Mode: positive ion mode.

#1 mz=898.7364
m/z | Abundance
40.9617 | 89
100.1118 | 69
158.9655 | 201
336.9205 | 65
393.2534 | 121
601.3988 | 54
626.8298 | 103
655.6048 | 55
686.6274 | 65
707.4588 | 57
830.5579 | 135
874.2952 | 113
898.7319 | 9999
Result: No confident match or formula.

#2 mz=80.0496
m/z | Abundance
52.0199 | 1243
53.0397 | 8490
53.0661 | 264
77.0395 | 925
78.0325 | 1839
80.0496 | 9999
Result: The ion is C5H6N+. Estimated probability 0.99.
Peak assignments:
  53.0397 = C4H5+ loss of HCN
  80.0496 = C5H6N+ precursor

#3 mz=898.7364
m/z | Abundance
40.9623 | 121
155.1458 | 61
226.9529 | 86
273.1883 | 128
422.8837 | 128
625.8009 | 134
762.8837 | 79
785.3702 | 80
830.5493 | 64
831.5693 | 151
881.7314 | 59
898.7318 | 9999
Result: No annotation.

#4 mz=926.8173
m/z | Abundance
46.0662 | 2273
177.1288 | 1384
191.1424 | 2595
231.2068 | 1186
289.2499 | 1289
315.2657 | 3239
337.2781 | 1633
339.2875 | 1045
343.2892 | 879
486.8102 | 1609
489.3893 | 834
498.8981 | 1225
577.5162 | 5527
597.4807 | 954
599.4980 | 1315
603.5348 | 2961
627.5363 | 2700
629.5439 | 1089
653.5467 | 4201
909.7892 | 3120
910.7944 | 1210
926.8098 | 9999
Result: The ion is C59H108NO6+. Estimated probability 0.98.
Peak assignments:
  191.1424 = C13H19O+
  289.2499 = C20H33O+
  315.2657 = C22H35O+
  337.2781 = C24H35N+•
  339.2875 = C21H39O3+
  489.3893 = C31H53O4+
  577.5162 = C37H69O4+
  599.4980 = C39H67O4+
  603.5348 = C39H71O4+
  627.5363 = C41H71O4+
  653.5467 = C43H73O4+
  909.7892 = C59H105O6+ loss of NH3
  926.8098 = C59H108NO6+ precursor

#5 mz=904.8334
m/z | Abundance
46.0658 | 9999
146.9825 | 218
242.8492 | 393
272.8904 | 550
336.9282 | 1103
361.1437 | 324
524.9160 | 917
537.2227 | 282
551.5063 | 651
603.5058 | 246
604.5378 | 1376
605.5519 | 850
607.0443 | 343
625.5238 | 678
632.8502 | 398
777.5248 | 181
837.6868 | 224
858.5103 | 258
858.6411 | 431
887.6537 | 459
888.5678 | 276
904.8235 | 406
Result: The ion is C57H110NO6+. Likely class: Glycerolipids. Estimated probability 1.00.
Peak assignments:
  551.5063 = C35H67O4+
  604.5378 = C39H72O4+•
  605.5519 = C39H73O4+
  904.8235 = C57H110NO6+ precursor

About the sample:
Species: Homo sapiens
Acquired on: 6545 Q-TOF LC/MS
Dataset: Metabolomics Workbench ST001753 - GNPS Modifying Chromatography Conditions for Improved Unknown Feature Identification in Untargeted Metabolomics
